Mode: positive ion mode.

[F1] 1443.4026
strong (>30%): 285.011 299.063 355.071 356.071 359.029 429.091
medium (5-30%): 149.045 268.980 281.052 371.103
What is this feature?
Unknown. Retention time: 737 s.

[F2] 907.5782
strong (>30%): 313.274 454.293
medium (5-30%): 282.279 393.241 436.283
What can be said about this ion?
Ion formula C42H89N2O14P2+; adduct and structure open. Confidence 0.99. Retention time: 616 s.
Peak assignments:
282.279 C18H36NO+
313.274 C19H37O3+

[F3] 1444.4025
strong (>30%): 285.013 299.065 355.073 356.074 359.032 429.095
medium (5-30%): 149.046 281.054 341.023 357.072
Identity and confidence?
No annotation. Retention time: 706 s.

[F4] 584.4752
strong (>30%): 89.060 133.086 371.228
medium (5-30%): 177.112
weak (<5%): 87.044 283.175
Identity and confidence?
Likely formula C30H62O9 ([M+NH4]+, ion C30H66NO9+). Confidence 0.96. Retention time: 771 s.
Possible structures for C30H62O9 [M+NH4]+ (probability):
CCCCCCCCCCCCCCOCCOCCOCCOCCOCCOCCOCCOCCO, p=56%
none of these, p=44%
Peak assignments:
87.044 C4H7O2+
89.060 C4H9O2+
133.086 C6H13O3+
177.112 C8H17O4+
283.175 C12H27O7+
371.228 C16H35O9+

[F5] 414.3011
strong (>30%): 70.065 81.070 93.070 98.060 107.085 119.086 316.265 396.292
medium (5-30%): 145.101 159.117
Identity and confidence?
Ion formula C26H40NO3+; adduct and structure open. Possibly formed in the source. Confidence 0.98. Retention time: 635 s.
Peak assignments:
70.065 C4H8N+
81.070 C6H9+
93.070 C7H9+
98.060 C5H8NO+
107.085 C8H11+
119.086 C9H11+
145.101 C11H13+
159.117 C12H15+

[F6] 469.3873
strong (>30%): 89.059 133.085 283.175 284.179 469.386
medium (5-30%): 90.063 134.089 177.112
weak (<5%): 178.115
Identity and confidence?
Likely formula C26H54O5 ([M+Na]+, ion C26H54NaO5+). Likely class: Glycerolipids. This ion alone may not settle the call. Confidence 0.90. Retention time: 777 s.

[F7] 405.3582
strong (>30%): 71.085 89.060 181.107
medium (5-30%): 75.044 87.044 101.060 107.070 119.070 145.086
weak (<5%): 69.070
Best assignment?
Likely formula C23H48O5 ([M+H]+, ion C23H49O5+). Confidence 0.99. Retention time: 697 s.
Possible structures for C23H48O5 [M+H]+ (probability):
CCCCCCCCCCCCCCCCOCC(O)COCCOCCO (in silico), p=9%
3-(3-hexadecoxy-2-methoxypropoxy)propane-1,2-diol, CCCCCCCCCCCCCCCCOCC(COCC(O)CO)OC, p=3%
1-octoxy-3-[2-(2-octoxyethoxy)ethoxy]propan-2-ol, CCCCCCCCOCCOCCOCC(O)COCCCCCCCC, p=3%
none of these, p=85%
Peak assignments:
69.070 C5H9+
71.085 C5H11+
75.044 C3H7O2+
87.044 C4H7O2+
101.060 C5H9O2+
107.070 C4H11O3+
119.070 C5H11O3+
145.086 C7H13O3+
181.107 C7H17O5+

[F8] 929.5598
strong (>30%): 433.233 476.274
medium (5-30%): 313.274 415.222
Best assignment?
Ion formula C42H88N2NaO14P2+; adduct and structure open. Confidence 0.96. Retention time: 616 s.
Peak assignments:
476.274 C21H44NNaO7P+

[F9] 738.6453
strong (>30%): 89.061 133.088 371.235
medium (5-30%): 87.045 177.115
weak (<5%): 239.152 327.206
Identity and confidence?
Unassigned. Retention time: 787 s.

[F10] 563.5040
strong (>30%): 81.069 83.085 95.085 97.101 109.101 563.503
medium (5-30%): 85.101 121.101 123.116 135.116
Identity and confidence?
Ion formula C36H67O4+; adduct and structure open. Confidence 0.99. Retention time: 633 s.
Peak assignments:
81.069 C6H9+
83.085 C6H11+
85.101 C6H13+
95.085 C7H11+
97.101 C7H13+
109.101 C8H13+
121.101 C9H13+
123.116 C9H15+
135.116 C10H15+
563.503 C36H67O4+ (precursor)

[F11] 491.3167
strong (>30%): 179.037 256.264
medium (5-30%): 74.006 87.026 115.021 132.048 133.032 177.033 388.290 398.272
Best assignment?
Likely formula C24H46N2O6S ([M+H]+, ion C24H47N2O6S+). Confidence 0.91. Retention time: 627 s.
Possible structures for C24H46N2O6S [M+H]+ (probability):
CCCCCCCCCCCCCCCC(=O)NC(CSCC(O)CO)C(=O)NCC(=O)O (in silico), p=21%
none of these, p=79%
Peak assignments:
74.006 C2H4NS+
87.026 C4H7S+
115.021 C5H7OS+
132.048 C5H10NOS+
133.032 C5H9O2S+
179.037 C6H11O4S+
256.264 C16H34NO+
398.272 C22H40NO3S+ (C2H7NO3 lost)

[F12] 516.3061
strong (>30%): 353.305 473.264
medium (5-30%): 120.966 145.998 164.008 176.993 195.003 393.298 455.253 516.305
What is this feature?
Ion formula C24H48NNaO7P+; adduct and structure open. Confidence 1.00. Retention time: 648 s.
Peak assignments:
145.998 C2H6NNaO3P+
164.008 C2H8NNaO4P+
176.993 C3H7NaO5P+
195.003 C3H9NaO6P+
353.305 C22H41O3+
393.298 C22H42NaO4+
455.253 C22H41NaO6P+ (C2H7NO lost)
473.264 C22H43NaO7P+ (C2H5N lost)
516.305 C24H48NNaO7P+ (precursor)

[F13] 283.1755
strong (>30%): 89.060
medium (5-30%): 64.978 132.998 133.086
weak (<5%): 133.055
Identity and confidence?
Ion formula C12H27O7+; adduct and structure open. Possibly formed in the source. Confidence 1.00. Retention time: 717 s.
Peak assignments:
89.060 C4H9O2+
133.086 C6H13O3+

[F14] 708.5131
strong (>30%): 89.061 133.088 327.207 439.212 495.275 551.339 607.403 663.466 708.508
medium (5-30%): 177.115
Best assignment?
No confident match or formula. Retention time: 706 s.

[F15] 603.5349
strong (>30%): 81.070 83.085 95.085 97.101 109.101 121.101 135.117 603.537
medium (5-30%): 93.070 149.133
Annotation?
Ion formula C39H71O4+; adduct and structure open. Confidence 0.99. Retention time: 634 s.
Peak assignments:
81.070 C6H9+
83.085 C6H11+
93.070 C7H9+
95.085 C7H11+
97.101 C7H13+
109.101 C8H13+
121.101 C9H13+
135.117 C10H15+
149.133 C11H17+
603.537 C39H71O4+ (precursor)

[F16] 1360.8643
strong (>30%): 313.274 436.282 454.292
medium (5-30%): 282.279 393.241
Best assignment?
No confident match or formula. Retention time: 616 s.

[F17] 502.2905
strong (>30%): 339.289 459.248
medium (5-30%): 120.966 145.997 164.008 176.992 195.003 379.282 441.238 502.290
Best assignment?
Lipid LPE 18:1 (C23H46NO7P, [M+Na]+), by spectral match. Retention time: 624 s.
Peak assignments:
145.997 C2H6NNaO3P+
164.008 C2H8NNaO4P+
176.992 C3H7NaO5P+
195.003 C3H9NaO6P+
339.289 C21H39O3+
379.282 C21H40NaO4+
441.238 C21H39NaO6P+ (C2H7NO lost)
459.248 C21H41NaO7P+ (C2H5N lost)
502.290 C23H46NNaO7P+ (precursor)

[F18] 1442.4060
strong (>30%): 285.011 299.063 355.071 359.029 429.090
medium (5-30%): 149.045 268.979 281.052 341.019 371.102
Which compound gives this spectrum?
Unknown. Retention time: 723 s.

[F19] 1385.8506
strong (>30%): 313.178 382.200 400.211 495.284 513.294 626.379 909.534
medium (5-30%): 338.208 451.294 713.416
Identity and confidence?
Not annotated. Retention time: 572 s.

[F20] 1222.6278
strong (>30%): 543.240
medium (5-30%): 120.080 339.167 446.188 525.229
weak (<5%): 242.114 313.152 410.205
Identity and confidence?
No annotation. Retention time: 609 s.

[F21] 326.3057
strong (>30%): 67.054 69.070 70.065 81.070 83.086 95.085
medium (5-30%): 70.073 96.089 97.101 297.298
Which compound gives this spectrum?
Ion formula C20H40NO2+; adduct and structure open. Confidence 0.98. Retention time: 565 s.
Peak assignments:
67.054 C5H7+
69.070 C5H9+
70.065 C4H8N+
81.070 C6H9+
83.086 C6H11+
95.085 C7H11+
97.101 C7H13+

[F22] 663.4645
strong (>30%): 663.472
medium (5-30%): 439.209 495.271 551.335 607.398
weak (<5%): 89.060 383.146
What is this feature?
No confident match or formula. Retention time: 733 s.

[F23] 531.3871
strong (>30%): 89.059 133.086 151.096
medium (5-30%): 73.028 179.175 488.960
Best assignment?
Likely formula C27H56O8 ([M+Na]+, ion C27H56NaO8+). Likely class: Organooxygen compounds. This ion alone may not settle the call. Confidence 0.92. Retention time: 783 s.
Peak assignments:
73.028 C3H5O2+
151.096 C6H15O4+

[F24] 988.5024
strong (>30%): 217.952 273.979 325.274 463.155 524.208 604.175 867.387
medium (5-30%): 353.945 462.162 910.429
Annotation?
No confident match or formula. Retention time: 606 s.

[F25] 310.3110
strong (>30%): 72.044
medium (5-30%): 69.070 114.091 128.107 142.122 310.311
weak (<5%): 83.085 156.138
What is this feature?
Ion formula C20H40NO+; adduct and structure open. Likely class: Fatty Acyls. Possibly formed in the source. Confidence 1.00. Retention time: 712 s.
Peak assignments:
69.070 C5H9+
72.044 C3H6NO+
83.085 C6H11+
114.091 C6H12NO+
128.107 C7H14NO+
142.122 C8H16NO+
156.138 C9H18NO+
310.311 C20H40NO+ (precursor)

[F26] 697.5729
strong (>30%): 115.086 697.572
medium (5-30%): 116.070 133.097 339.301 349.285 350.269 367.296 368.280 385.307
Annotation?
Likely formula C40H76N2O7 ([M+H]+, ion C40H77N2O7+). Confidence 0.94. Retention time: 654 s.
Peak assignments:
115.086 C5H11N2O+
116.070 C5H10NO2+
133.097 C5H13N2O2+
339.301 C20H39N2O2+
349.285 C21H37N2O2+
350.269 C21H36NO3+
367.296 C21H39N2O3+
368.280 C21H38NO4+
385.307 C21H41N2O4+
697.572 C40H77N2O7+ (precursor)

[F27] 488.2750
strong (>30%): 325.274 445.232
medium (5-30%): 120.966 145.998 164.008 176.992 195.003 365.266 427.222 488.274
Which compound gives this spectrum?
Ion formula C22H44NNaO7P+; adduct and structure open. Confidence 1.00. Retention time: 608 s.
Peak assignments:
145.998 C2H6NNaO3P+
164.008 C2H8NNaO4P+
176.992 C3H7NaO5P+
195.003 C3H9NaO6P+
325.274 C20H37O3+
365.266 C20H38NaO4+
427.222 C20H37NaO6P+ (C2H7NO lost)
445.232 C20H39NaO7P+ (C2H5N lost)
488.274 C22H44NNaO7P+ (precursor)

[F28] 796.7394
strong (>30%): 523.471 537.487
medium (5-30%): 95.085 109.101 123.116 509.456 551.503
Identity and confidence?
triacylglycerol; TG 46:0; C49H94O6; [M+NH4]+. Only the total of carbons and double bonds is known. Retention time: 795 s.
Peak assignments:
95.085 C7H11+
109.101 C8H13+
123.116 C9H15+
509.456 C32H61O4+
523.471 C33H63O4+
537.487 C34H65O4+
551.503 C35H67O4+

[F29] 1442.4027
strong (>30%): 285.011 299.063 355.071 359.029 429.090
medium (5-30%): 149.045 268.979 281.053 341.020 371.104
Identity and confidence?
Unassigned. Retention time: 738 s.

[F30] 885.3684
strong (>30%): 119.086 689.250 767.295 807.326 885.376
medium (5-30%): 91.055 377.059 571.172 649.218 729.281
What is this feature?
Unknown. Retention time: 689 s.

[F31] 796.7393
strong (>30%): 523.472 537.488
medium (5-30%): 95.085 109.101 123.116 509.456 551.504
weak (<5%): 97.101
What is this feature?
triacylglycerol; TG 46:0; C49H94O6; [M+NH4]+. Retention time: 755 s.
Peak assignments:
95.085 C7H11+
97.101 C7H13+
109.101 C8H13+
123.116 C9H15+
509.456 C32H61O4+
523.472 C33H63O4+
537.488 C34H65O4+
551.504 C35H67O4+

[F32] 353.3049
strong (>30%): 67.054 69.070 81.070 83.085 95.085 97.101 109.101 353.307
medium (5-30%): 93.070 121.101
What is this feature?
Ion formula C22H41O3+; adduct and structure open. Likely class: Glycerolipids. Confidence 1.00. Retention time: 640 s.
Peak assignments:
67.054 C5H7+
69.070 C5H9+
81.070 C6H9+
83.085 C6H11+
93.070 C7H9+
95.085 C7H11+
97.101 C7H13+
109.101 C8H13+
121.101 C9H13+
353.307 C22H41O3+ (precursor)

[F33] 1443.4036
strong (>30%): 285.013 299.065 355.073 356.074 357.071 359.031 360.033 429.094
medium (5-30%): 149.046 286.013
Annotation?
Unassigned. Retention time: 754 s.

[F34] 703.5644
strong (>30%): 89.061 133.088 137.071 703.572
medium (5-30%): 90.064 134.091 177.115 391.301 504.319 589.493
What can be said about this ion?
Unassigned. Retention time: 657 s.

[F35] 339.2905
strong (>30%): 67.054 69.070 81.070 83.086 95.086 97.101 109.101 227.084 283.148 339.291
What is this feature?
Likely formula C21H40O4 ([M+H-H2O]+, ion C21H39O3+). Confidence 0.93. Retention time: 623 s.
Peak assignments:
67.054 C5H7+
69.070 C5H9+
81.070 C6H9+
83.086 C6H11+
95.086 C7H11+
97.101 C7H13+
109.101 C8H13+
339.291 C21H39O3+ (precursor)

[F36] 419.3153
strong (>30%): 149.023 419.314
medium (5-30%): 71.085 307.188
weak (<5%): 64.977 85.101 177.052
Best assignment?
Likely formula C26H42O4 ([M+H]+, ion C26H43O4+). Confidence 0.92. Retention time: 762 s.
Possible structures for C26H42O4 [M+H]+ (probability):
Diisononyl phthalate, CC(C)CCCCCCOC(=O)c1ccccc1C(=O)OCCCCCCC(C)C, p=30%
Octyl decyl phthalate, CCCCCCCCCCOC(=O)c1ccccc1C(=O)OCCCCCCCC, p=6%
Dinonyl phthalate, CCCCCCCCCOC(=O)c1ccccc1C(=O)OCCCCCCCCC, p=3%
none of these, p=61%
Peak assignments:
71.085 C5H11+
85.101 C6H13+
149.023 C8H5O3+
419.314 C26H43O4+ (precursor)

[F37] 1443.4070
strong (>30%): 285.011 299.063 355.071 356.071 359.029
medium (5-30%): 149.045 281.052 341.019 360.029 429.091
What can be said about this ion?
No annotation. Retention time: 723 s.

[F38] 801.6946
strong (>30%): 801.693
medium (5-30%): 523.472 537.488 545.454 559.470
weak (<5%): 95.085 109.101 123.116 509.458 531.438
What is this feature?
Likely formula C49H94O6 ([M+Na]+, ion C49H94NaO6+). Likely class: Glycerolipids. Confidence 0.98. Retention time: 768 s.
Peak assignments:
95.085 C7H11+
109.101 C8H13+
123.116 C9H15+
509.458 C32H61O4+
523.472 C33H63O4+
531.438 C32H60NaO4+
537.488 C34H65O4+
545.454 C33H62NaO4+
559.470 C34H64NaO4+
801.693 C49H94NaO6+ (precursor)

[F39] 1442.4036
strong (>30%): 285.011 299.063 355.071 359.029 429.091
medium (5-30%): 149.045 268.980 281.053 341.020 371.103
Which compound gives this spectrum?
Unassigned. Retention time: 711 s.

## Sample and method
Source: Burkholderia
Mass spectrometer: Orbitrap ID-X
Study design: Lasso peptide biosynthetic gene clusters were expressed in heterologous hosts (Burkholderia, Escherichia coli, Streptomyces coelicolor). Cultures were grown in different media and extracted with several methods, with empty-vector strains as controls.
Method: Orbitrap ID-X LC-MS/MS
Extract: methanol pellet extraction
Title: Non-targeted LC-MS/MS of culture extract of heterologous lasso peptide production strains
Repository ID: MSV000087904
